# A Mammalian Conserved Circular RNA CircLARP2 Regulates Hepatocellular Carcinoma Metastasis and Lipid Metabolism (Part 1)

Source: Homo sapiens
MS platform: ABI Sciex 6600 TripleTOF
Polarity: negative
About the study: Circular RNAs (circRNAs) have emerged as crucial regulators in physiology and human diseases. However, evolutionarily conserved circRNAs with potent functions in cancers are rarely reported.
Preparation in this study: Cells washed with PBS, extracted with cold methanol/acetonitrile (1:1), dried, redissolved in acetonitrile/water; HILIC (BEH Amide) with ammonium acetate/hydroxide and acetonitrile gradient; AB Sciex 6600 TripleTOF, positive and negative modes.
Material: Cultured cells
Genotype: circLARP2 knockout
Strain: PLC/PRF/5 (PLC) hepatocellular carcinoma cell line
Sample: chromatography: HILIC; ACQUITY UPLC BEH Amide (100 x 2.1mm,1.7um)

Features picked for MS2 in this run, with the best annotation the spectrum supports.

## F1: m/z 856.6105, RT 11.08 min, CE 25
s (over 25%): 281.2495 [C18H33O2-] 283.2651 [C18H35O2-] 305.2496 [C20H33O2-] 307.2653 [C20H35O2-] 796.5896 [C45H83NO8P- loss of C2H4O2]
m (5 to 25%): 112.9849 168.0433 [C4H11NO4P-] 255.2336 [C16H31O2-] 279.2340 [C18H31O2-] 333.2808 [C22H37O2-]
Annotation?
phosphatidylcholine; PC 38:3; C46H86NO8P; [M+HCOO]-. Sum composition; the individual chains are not resolved.

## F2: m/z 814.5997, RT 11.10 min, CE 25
s (over 25%): 281.2496 [C18H33O2-] 754.5784 [C43H81NO7P- loss of C2H4O2]
m (5 to 25%): 305.2498 [C20H33O2-] 490.3329 [C25H49NO6P-]
w (up to 5%): 472.3232
Annotation?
Likely formula C44H84NO7P ([M+HCOO]-, ion C45H85NO9P-). Class: Glycerophospholipids. Confidence 0.96.

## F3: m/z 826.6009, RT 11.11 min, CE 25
s (over 25%): 305.2499 [C20H33O2-] 319.2650 [C21H35O2-] 766.5770 [C44H81NO7P- loss of C2H4O2]
m (5 to 25%): 279.2301 281.2490 [C18H33O2-] 293.2494 [C19H33O2-] 319.3037 464.3195
w (up to 5%): 168.0431 [C4H11NO4P-] 433.7029
Which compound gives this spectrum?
Ion formula C46H85NO9P-; adduct and structure open. Class: Glycerophospholipids. Confidence 0.92.

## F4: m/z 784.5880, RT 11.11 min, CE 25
s (over 25%): 281.2495 [C18H33O2-] 295.2652 [C19H35O2-]
m (5 to 25%): 267.2337 [C17H31O2-] 309.2808 [C20H37O2-] 784.5897 [C44H83NO8P- precursor]
w (up to 5%): 168.0428 224.0705 253.2177 [C16H29O2-] 520.3416
Best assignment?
Likely formula C44H84NO8P ([M-H]-, ion C44H83NO8P-). Class: Glycerophospholipids. Confidence 0.99.

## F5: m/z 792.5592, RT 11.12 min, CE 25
s (over 25%): 255.2336 [C16H31O2-] 256.2370 269.2493 [C17H33O2-] 283.2643 [C18H35O2-] 303.2338 [C20H31O2-] 309.2809 [C20H37O2-] 329.2496 [C22H33O2-] 732.5759 792.5593 [C45H79NO8P- precursor]
m (5 to 25%): 241.2175 [C15H29O2-]
What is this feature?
Level 3: PE 40:5 | C45H80NO8P | [M-H]-. Only the total of carbons and double bonds is known.

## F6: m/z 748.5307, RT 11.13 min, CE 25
s (over 25%): 303.2343 [C20H31O2-] 329.2502 [C22H33O2-] 436.2846 [C21H43NO6P-] 688.5471 748.5304 [C43H75NO7P- precursor]
m (5 to 25%): 255.2343 [C16H31O2-] 259.2439 [C19H31-] 285.2585 301.2191 [C20H29O2-] 419.6591
What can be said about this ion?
Likely formula C43H76NO7P ([M-H]-, ion C43H75NO7P-). Class: Glycerophospholipids. Confidence 0.96.

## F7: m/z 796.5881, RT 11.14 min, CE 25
s (over 25%): 281.2495 [C18H33O2-] 283.2652 [C18H35O2-] 305.2496 [C20H33O2-] 307.2653 [C20H35O2-]
m (5 to 25%): 168.0428 [C4H11NO4P-] 255.2336 [C16H31O2-] 279.2335 [C18H31O2-] 333.2812 [C22H37O2-] 796.5892 [C45H83NO8P- precursor]
w (up to 5%): 508.3416 [C25H51NO7P-]
What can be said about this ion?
Likely formula C45H84NO8P ([M-H]-, ion C45H83NO8P-). Class: Glycerophospholipids. Confidence 0.94.
Ranked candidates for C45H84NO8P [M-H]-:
  22% CCCCCCCCC=CCC=CCC=CCCCC(=O)OC(COC(=O)CCCCCCCCCCCCCCCCC)COP(=O)(O)OCCN(C)C
  6% CCCCCCCCC=CCC=CCC=CCCCC(=O)OCC(COP(=O)(O)OCCN(C)C)OC(=O)CCCCCCCCCCCCCCCCC
  72% not listed

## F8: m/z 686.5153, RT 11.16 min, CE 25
s (over 25%): 253.2179 [C16H29O2-] 267.2339 [C17H31O2-] 686.5148 [C38H73NO7P- precursor]
m (5 to 25%): 255.2336 [C16H31O2-] 256.2371 281.2510 436.2836 [C21H43NO6P-] 450.3035
w (up to 5%): 178.8416 418.2742 [C21H41NO5P-]
Identity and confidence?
Likely formula C38H74NO7P ([M-H]-, ion C38H73NO7P-). Class: Glycerophospholipids. Confidence 0.97.

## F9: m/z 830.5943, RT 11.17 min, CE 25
s (over 25%): 279.2338 [C18H31O2-] 281.2495 [C18H33O2-] 770.5734 [C43H81NO8P- loss of C2H4O2]
m (5 to 25%): 255.2333 [C16H31O2-] 283.2658 [C18H35O2-] 307.2648 [C20H35O2-]
w (up to 5%): 168.0427 253.2181 506.3284
What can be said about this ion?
phosphatidylcholine; PC 18:1_18:1; C44H84NO8P; [M+HCOO]-.

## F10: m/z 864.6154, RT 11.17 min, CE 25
s (over 25%): 329.2498 [C22H33O2-] 804.5939 [C47H83NO7P- loss of C2H4O2]
m (5 to 25%): 285.2603 [C21H33-] 303.2338 [C20H31O2-] 492.3481 [C25H51NO6P-]
w (up to 5%): 327.2333 [C22H31O2-] 357.2818 474.3380
What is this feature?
Likely formula C48H86NO7P ([M+HCOO]-, ion C49H87NO9P-). Class: Glycerophospholipids. Confidence 0.97.

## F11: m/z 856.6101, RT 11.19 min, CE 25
s (over 25%): 281.2496 [C18H33O2-] 283.2650 [C18H35O2-] 305.2496 [C20H33O2-] 796.5889 [C45H83NO8P- loss of C2H4O2]
m (5 to 25%): 112.9848 255.2334 [C16H31O2-] 279.2332 [C18H31O2-] 307.2654 [C20H35O2-] 333.2811 [C22H37O2-] 508.3418 [C25H51NO7P-]
What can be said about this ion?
Level 3: PC 38:3 | C46H86NO8P | [M+HCOO]-. Sum composition; the individual chains are not resolved.

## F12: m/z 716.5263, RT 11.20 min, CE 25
s (over 25%): 253.2180 [C16H29O2-] 255.2336 [C16H31O2-] 281.2495 [C18H33O2-]
m (5 to 25%): 283.2650 [C18H35O2-] 716.5258 [C39H75NO8P- precursor]
w (up to 5%): 140.0110 196.0380 452.2804 [C21H43NO7P-]
What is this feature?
Lipid: PE 34:1 (C39H76NO8P, [M-H]-).

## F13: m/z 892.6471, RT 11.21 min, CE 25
s (over 25%): 357.2813 [C24H37O2-] 832.6257 [C49H87NO7P- loss of C2H4O2]
m (5 to 25%): 492.3471 [C25H51NO6P-]
w (up to 5%): 137.0657 151.0519 226.0011 474.3307 491.0838
Best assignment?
Likely formula C50H90NO7P ([M+HCOO]-, ion C51H91NO9P-). Class: Glycerophospholipids. Confidence 0.97.

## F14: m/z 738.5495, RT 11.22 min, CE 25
s (over 25%): 305.2493 [C20H33O2-] 738.5473 [C42H77NO7P- precursor]
m (5 to 25%): 279.2324 293.2493 [C19H33O2-] 303.2348 [C20H31O2-] 450.3014 [C22H45NO6P-]
w (up to 5%): 88.8948 307.2661 338.0834
Which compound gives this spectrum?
Likely formula C42H78NO7P ([M-H]-, ion C42H77NO7P-). Class: Glycerophospholipids. Confidence 0.99.

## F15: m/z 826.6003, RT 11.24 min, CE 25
s (over 25%): 305.2495 [C20H33O2-] 766.5779 [C44H81NO7P- loss of C2H4O2]
m (5 to 25%): 139.0791 288.2277 291.2308 293.2498 [C19H33O2-] 303.2358 319.2663 478.3306 [C24H49NO6P-] 521.1307
Best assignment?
Likely formula C45H84NO7P ([M+HCOO]-, ion C46H85NO9P-). Class: Glycerophospholipids. Confidence 0.90.

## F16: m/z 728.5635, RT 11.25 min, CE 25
s (over 25%): 281.2495 [C18H33O2-]
m (5 to 25%): 253.2180 [C16H29O2-] 255.2338 [C16H31O2-] 464.3165 [C23H47NO6P-] 728.5629 [C41H79NO7P- precursor]
w (up to 5%): 446.3059
What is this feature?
Likely formula C41H80NO7P ([M-H]-, ion C41H79NO7P-). Class: Glycerophospholipids. Confidence 0.97.

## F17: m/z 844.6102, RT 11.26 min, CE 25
s (over 25%): 281.2495 [C18H33O2-] 295.2652 [C19H35O2-] 784.5895 [C44H83NO8P- loss of C2H4O2]
m (5 to 25%): 255.2340 [C16H31O2-] 267.2340 [C17H31O2-] 321.2813 [C21H37O2-]
w (up to 5%): 168.0427 224.0695 309.2809 520.3437 [C26H51NO7P-]
Identity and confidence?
[M+HCOO]- of PC 18:1_19:1, C45H86NO8P (rule-based lipid annotation). Double-bond positions are not determined.

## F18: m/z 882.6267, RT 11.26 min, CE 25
s (over 25%): 281.2495 [C18H33O2-] 305.2496 [C20H33O2-] 309.2811 [C20H37O2-] 331.2653 [C22H35O2-] 333.2810 [C22H37O2-] 359.2968 [C24H39O2-] 822.6049 [C47H85NO8P- loss of C2H4O2]
m (5 to 25%): 112.9850 255.2332 [C16H31O2-] 283.2650 [C18H35O2-]
Which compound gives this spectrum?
[M+HCOO]- of PC 18:1_22:3, C48H88NO8P (rule-based lipid annotation). Chain lengths come from the fragments; sn-positions and double-bond positions are open.

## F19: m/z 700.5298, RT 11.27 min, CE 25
s (over 25%): 267.2341 [C17H31O2-] 281.2495 [C18H33O2-]
m (5 to 25%): 253.2187 [C16H29O2-] 255.2344 [C16H31O2-] 436.2867 700.5304 [C39H75NO7P- precursor]
w (up to 5%): 121.9589 370.3969 418.2737
What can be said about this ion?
Likely formula C39H76NO7P ([M-H]-, ion C39H75NO7P-). Class: Glycerophospholipids. Confidence 0.97.

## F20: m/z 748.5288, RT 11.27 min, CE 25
s (over 25%): 303.2350 329.2494 [C22H33O2-] 688.5527 748.5375 [C43H75NO7P- precursor]
m (5 to 25%): 285.2580 301.2207 387.9694 405.2804 [C28H37O2-] 436.2860
Which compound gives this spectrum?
Likely formula C43H76NO7P ([M-H]-, ion C43H75NO7P-). Class: Glycerophospholipids. Confidence 0.95.
